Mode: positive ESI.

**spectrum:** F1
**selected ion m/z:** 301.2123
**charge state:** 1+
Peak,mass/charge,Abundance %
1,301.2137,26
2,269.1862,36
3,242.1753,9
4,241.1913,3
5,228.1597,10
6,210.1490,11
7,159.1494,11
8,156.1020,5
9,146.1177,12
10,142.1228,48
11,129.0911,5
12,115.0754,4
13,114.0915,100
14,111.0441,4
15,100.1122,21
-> Likely formula C15H28N2O4 ([M+H]+, ion C15H29N2O4+). (p = 0.85). Elutes at 286 s.
Fragment ions: m/z 301.2137 C15H29N2O4+ precursor; m/z 269.1862 C14H25N2O3+ loss of CH4O; m/z 242.1753 C13H24NO3+ loss of C2H5NO; m/z 228.1597 C12H22NO3+ loss of C3H7NO; m/z 210.1490 C12H20NO2+ loss of C3H9NO2; m/z 159.1494 C8H19N2O+; m/z 156.1020 C8H14NO2+; m/z 146.1177 C7H16NO2+; m/z 142.1228 C8H16NO+; m/z 129.0911 C7H13O2+; m/z 114.0915 C6H12NO+; m/z 111.0441 C6H7O2+; m/z 100.1122 C6H14N+

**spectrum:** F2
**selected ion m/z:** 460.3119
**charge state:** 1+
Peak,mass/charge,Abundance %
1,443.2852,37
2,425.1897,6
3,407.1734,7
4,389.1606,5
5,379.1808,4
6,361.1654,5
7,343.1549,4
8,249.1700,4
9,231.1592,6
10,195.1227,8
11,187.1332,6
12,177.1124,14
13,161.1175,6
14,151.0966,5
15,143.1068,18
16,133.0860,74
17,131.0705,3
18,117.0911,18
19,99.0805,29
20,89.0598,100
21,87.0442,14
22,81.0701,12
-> Likely formula C20H42O10 ([M+NH4]+, ion C20H46NO10+). Class: Organooxygen compounds. (p = 0.97). Elutes at 286 s.
Fragment ions: m/z 443.2852 C20H43O10+ loss of NH3; m/z 249.1700 C12H25O5+; m/z 231.1592 C12H23O4+; m/z 195.1227 C8H19O5+; m/z 187.1332 C10H19O3+; m/z 177.1124 C8H17O4+; m/z 161.1175 C8H17O3+; m/z 151.0966 C6H15O4+; m/z 143.1068 C8H15O2+; m/z 133.0860 C6H13O3+; m/z 117.0911 C6H13O2+; m/z 99.0805 C6H11O+; m/z 89.0598 C4H9O2+; m/z 87.0442 C4H7O2+; m/z 81.0701 C6H9+

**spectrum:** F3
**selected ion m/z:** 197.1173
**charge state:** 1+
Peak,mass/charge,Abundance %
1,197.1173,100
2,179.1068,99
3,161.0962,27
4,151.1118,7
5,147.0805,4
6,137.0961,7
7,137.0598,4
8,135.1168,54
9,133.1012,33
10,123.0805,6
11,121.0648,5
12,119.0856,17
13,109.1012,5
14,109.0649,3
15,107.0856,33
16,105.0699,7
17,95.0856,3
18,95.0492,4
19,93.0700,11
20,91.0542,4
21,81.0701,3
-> Loliolide, C11H16O3, [M+H]+, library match (level 2). SMILES CC1(C)CC(O)CC2(C)OC(=O)C=C12. Class: Organoheterocyclic compounds > Benzofurans. Elutes at 288 s.
Fragment ions: m/z 197.1173 C11H17O3+ precursor; m/z 179.1068 C11H15O2+ loss of H2O; m/z 161.0962 C11H13O+ loss of 2 H2O; m/z 151.1118 C10H15O+ loss of CH2O2; m/z 137.0961 C9H13O+ loss of C2H4O2; m/z 137.0598 C8H9O2+ loss of C3H8O; m/z 135.1168 C10H15+ loss of CH2O3; m/z 133.1012 C10H13+ loss of CH2O2 + H2O; m/z 123.0805 C8H11O+ loss of C3H6O2; m/z 121.0648 C8H9O+ loss of C3H8O2; m/z 119.0856 C9H11+ loss of C2H6O3; m/z 109.1012 C8H13+ loss of C3H4O3; m/z 109.0649 C7H9O+ loss of C4H8O2; m/z 107.0856 C8H11+ loss of C3H6O3; m/z 105.0699 C8H9+ loss of C3H8O3; m/z 95.0856 C7H11+; m/z 95.0492 C6H7O+; m/z 93.0700 C7H9+; m/z 91.0542 C7H7+; m/z 81.0701 C6H9+

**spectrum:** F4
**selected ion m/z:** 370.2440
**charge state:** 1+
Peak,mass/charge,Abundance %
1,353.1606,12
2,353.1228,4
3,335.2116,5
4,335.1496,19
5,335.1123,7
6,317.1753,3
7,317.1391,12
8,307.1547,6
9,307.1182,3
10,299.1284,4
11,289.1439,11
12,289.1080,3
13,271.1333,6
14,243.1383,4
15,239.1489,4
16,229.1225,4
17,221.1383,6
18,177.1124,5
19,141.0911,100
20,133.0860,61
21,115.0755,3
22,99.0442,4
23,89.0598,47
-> Likely formula C16H32O8 ([M+NH4]+, ion C16H36NO8+). (p = 0.95). Elutes at 289 s.
Fragment ions: m/z 221.1383 C10H21O5+; m/z 177.1124 C8H17O4+; m/z 141.0911 C8H13O2+; m/z 133.0860 C6H13O3+; m/z 99.0442 C5H7O2+; m/z 89.0598 C4H9O2+

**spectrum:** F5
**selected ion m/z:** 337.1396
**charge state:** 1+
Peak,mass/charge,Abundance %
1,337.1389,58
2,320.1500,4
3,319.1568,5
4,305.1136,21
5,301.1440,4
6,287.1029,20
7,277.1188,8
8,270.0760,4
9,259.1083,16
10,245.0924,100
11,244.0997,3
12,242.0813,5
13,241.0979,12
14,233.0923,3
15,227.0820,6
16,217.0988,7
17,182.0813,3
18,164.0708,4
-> Composition C16H21N2O6+; not identified further. (p = 0.94). Elutes at 290 s.
Fragment ions: m/z 337.1389 C16H21N2O6+ precursor; m/z 305.1136 C15H17N2O5+ loss of CH4O; m/z 287.1029 C15H15N2O4+ loss of CH6O2; m/z 277.1188 C14H17N2O4+ loss of C2H4O2; m/z 259.1083 C14H15N2O3+ loss of C2H6O3; m/z 245.0924 C13H13N2O3+ loss of C3H8O3; m/z 242.0813 C14H12NO3+ loss of C2H9NO3; m/z 241.0979 C14H13N2O2+ loss of C2H8O4; m/z 227.0820 C13H11N2O2+; m/z 164.0708 C9H10NO2+

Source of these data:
Source given for the study: Ocean Environmental Samples
MS platform: Q Exactive
Method: Q Exactive
Dataset: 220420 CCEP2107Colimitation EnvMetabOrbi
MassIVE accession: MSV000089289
